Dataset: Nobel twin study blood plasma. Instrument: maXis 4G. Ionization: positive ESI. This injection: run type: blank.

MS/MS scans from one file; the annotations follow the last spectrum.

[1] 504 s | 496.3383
Peak: 496.341 / 100 C24H51NO7P+ precursor
Peak: 184.074 / 60 C5H15NO4P+
Peak: 104.107 / 26 C5H14NO+
Peak: 424.028 / 21
Peak: 213.023 / 16
Peak: 288.009 / 16
Peak: 253.140 / 15
Peak: 348.075 / 14
Peak: 415.255 / 14
Peak: 405.225 / 14
Peak: 451.984 / 13
Peak: 249.011 / 13
Peak: 494.232 / 13
Peak: 139.015 / 12 C3H8O4P+
Peak: 185.079 / 12
Peak: 289.142 / 12 C10H26O7P+
Peak: 266.976 / 11
Peak: 403.162 / 11
Peak: 416.919 / 11
Peak: 191.071 / 11 C11H11O3+
Peak: 265.099 / 11 C14H18O3P+
Peak: 379.241 / 11 C22H36O3P+ (loss of C2H15NO4)
Peak: 391.055 / 11
Peak: 419.176 / 11
Peak: 268.092 / 11
Peak: 153.044 / 10
Peak: 196.916 / 10
Peak: 203.904 / 10
Peak: 341.245 / 10 C16H38O5P+ (loss of C8H13NO2)
Peak: 371.155 / 10
Peak: 397.209 / 10
Peak: 430.486 / 10
Peak: 440.422 / 10
Peak: 125.006 / 10
Peak: 354.955 / 10
Peak: 120.081 / 9 C8H10N+
[2] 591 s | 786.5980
Peak: 184.074 / 100 C5H15NO4P+
Peak: 125.003 / 9
Peak: 370.997 / 5
Peak: 297.073 / 5 C10H18O8P+
Peak: 184.043 / 4
Peak: 646.611 / 4 C42H80NO3+ (loss of C2H5O5P)
Peak: 654.159 / 4
Peak: 283.797 / 4
Peak: 301.041 / 4
Peak: 637.362 / 4
Peak: 729.116 / 4
Peak: 191.065 / 4
Peak: 689.820 / 4
Peak: 747.325 / 4
Peak: 259.120 / 3
Peak: 665.263 / 3
Peak: 503.168 / 3
Peak: 698.009 / 3
Peak: 322.215 / 3
Peak: 531.033 / 3
Peak: 691.474 / 3
Peak: 186.075 / 3
Peak: 211.062 / 3
Peak: 243.123 / 3
[3] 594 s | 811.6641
Peak: 184.075 / 100
Peak: 811.665 / 33 C47H92N2O6P+ precursor
Peak: 809.522 / 8
Peak: 808.575 / 7
Peak: 125.001 / 7
Peak: 766.445 / 6
Peak: 627.514 / 6 C37H72O5P+ (loss of C10H20N2O)
Peak: 167.103 / 6
Peak: 80.947 / 5
Peak: 401.792 / 5
Peak: 751.908 / 5
Peak: 440.918 / 4
Peak: 761.589 / 4
Peak: 385.742 / 4
Peak: 471.952 / 4
Peak: 585.280 / 4
Peak: 212.981 / 4
Peak: 437.192 / 4
Peak: 81.069 / 4
Peak: 287.850 / 4
Peak: 331.257 / 4
Peak: 189.163 / 4
Peak: 256.819 / 4
Peak: 322.123 / 4
Peak: 414.223 / 3
Peak: 587.315 / 3
Peak: 795.363 / 3
Peak: 201.009 / 3
Peak: 575.498 / 3
Peak: 86.096 / 3
Peak: 591.111 / 3
Peak: 353.204 / 3
Peak: 457.967 / 3
Peak: 433.842 / 3
Peak: 697.278 / 3
[4] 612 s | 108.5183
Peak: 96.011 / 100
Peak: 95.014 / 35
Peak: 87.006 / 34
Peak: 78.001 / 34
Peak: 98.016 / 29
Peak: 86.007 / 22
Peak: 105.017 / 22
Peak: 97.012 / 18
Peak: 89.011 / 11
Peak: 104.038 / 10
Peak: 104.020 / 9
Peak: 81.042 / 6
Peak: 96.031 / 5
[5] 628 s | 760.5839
Peak: 184.075 / 100
Peak: 760.587 / 35 C42H83NO8P+ precursor
Peak: 124.999 / 11 C2H6O4P+
Peak: 185.079 / 9
Peak: 607.384 / 9
Peak: 419.262 / 7
Peak: 517.278 / 6
Peak: 370.459 / 6
Peak: 758.594 / 6
Peak: 95.088 / 5
Peak: 275.000 / 5
Peak: 295.151 / 5
Peak: 405.232 / 5
Peak: 465.791 / 5
Peak: 623.527 / 5
Peak: 201.129 / 5
Peak: 222.995 / 5
Peak: 250.088 / 5
Peak: 174.973 / 5
Peak: 430.199 / 5
Peak: 749.453 / 4
Peak: 175.064 / 4
Peak: 253.103 / 4
Peak: 244.990 / 4
Peak: 271.191 / 4 C15H27O4+
Peak: 311.027 / 4
Peak: 86.098 / 4
Peak: 290.923 / 4
Peak: 622.165 / 4
Peak: 205.111 / 4
Peak: 433.813 / 4
Peak: 231.102 / 4
Peak: 302.792 / 4
Peak: 151.115 / 3
Peak: 286.860 / 3
Peak: 457.958 / 3
[6] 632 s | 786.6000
Peak: 184.074 / 100 C5H15NO4P+
Peak: 786.602 / 18 C44H85NO8P+ precursor
Peak: 125.001 / 7 C2H6O4P+
Peak: 185.078 / 6
[7] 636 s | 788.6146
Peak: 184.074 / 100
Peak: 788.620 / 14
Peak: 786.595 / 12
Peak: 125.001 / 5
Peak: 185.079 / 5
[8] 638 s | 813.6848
Peak: 184.074 / 100
Peak: 813.683 / 18 C47H94N2O6P+ precursor
Peak: 125.000 / 6 C2H6O4P+
Peak: 185.077 / 5
Peak: 86.098 / 3
[9] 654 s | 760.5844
Peak: 184.075 / 100
Peak: 760.589 / 9 C42H83NO8P+ precursor
Peak: 125.001 / 7 C2H6O4P+
Peak: 86.098 / 6
Peak: 359.824 / 3
[10] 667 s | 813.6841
Peak: 184.074 / 100 C5H15NO4P+
Peak: 813.688 / 20 C47H94N2O6P+ precursor
Peak: 185.077 / 6
Peak: 125.001 / 5
[11] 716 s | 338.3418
Peak: 338.342 / 100 C22H44NO+ precursor
Peak: 321.316 / 20 C22H41O+ (loss of NH3)
Peak: 83.086 / 10 C6H11+
Peak: 97.101 / 7 C7H13+
Peak: 303.306 / 6 C22H39+ (loss of H2O + NH3)
Peak: 322.322 / 5
Peak: 135.116 / 5 C10H15+
Peak: 95.086 / 5 C7H11+
Peak: 109.102 / 5 C8H13+
Peak: 121.100 / 4 C9H13+
Peak: 240.231 / 4
Peak: 111.117 / 3 C8H15+
Peak: 123.119 / 3
Peak: 125.097 / 3
Peak: 139.113 / 3
Peak: 128.108 / 3 C7H14NO+
Peak: 268.261 / 3
Peak: 125.132 / 3 C9H17+
Peak: 198.186 / 3 C12H24NO+ (loss of C10H20)
Peak: 304.311 / 3
Peak: 114.093 / 3
Peak: 142.122 / 3 C8H16NO+ (loss of C14H28)
Peak: 149.139 / 3
Peak: 111.079 / 2
Peak: 156.141 / 2
Peak: 226.220 / 2
Peak: 100.077 / 2
Peak: 254.249 / 2 C16H32NO+ (loss of C6H12)
Peak: 86.061 / 2 C4H8NO+
Peak: 163.150 / 2
Peak: 282.282 / 2
Peak: 81.072 / 2
Peak: 237.223 / 2
Peak: 184.173 / 2
Peak: 212.199 / 2
Peak: 93.071 / 2
[12] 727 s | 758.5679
Peak: 184.074 / 100 C5H15NO4P+
Peak: 758.569 / 9 C42H81NO8P+ precursor
Peak: 125.001 / 8
Peak: 185.077 / 6
[13] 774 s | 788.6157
Peak: 184.074 / 100 C5H15NO4P+
Peak: 788.617 / 35 C44H87NO8P+ precursor
Peak: 786.602 / 5
Peak: 185.076 / 5
Peak: 785.468 / 5
Peak: 125.000 / 4
[14] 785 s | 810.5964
Peak: 184.074 / 100 C5H15NO4P+
Peak: 810.600 / 10 C46H85NO8P+ precursor
Peak: 185.077 / 6
Peak: 627.534 / 4
Peak: 125.000 / 4
Peak: 808.581 / 4
Peak: 605.547 / 4
Peak: 86.097 / 3

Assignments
1 (496.3383): LPC 16:0, C24H50NO7P, [M+H]+; lysophosphatidylcholine by its class-specific fragments.
2 (786.5980): [M+H]+ of PC 36:2, C44H84NO8P (rule-based lipid annotation).
3 (811.6641): SM 42:3;O2, C47H91N2O6P, [M+H]+; sphingomyelin by its class-specific fragments.
4 (108.5183): Not annotated.
5 (760.5839): Level 3: PC 34:1 | C42H82NO8P | [M+H]+. Only the total of carbons and double bonds is known.
6 (786.6000): Lipid: PC 36:2 (C44H84NO8P, [M+H]+).
7 (788.6146): PC 36:1, C44H86NO8P, [M+H]+; phosphatidylcholine by its class-specific fragments.
8 (813.6848): Level 3: SM 42:2;O2 | C47H93N2O6P | [M+H]+.
9 (760.5844): PC 34:1, C42H82NO8P, [M+H]+; phosphatidylcholine by its class-specific fragments.
10 (813.6841): [M+H]+ of SM 42:2;O2, C47H93N2O6P (rule-based lipid annotation).
11 (338.3418): Ion C22H44NO+, likely [M+H]+ of C22H43NO; structure open. Class: Fatty Acyls.
12 (758.5679): Lipid: PC 34:2 (C42H80NO8P, [M+H]+).
13 (788.6157): PC 36:1, C44H86NO8P, [M+H]+; phosphatidylcholine by its class-specific fragments.
14 (810.5964): Level 3: PC 38:4 | C46H84NO8P | [M+H]+.
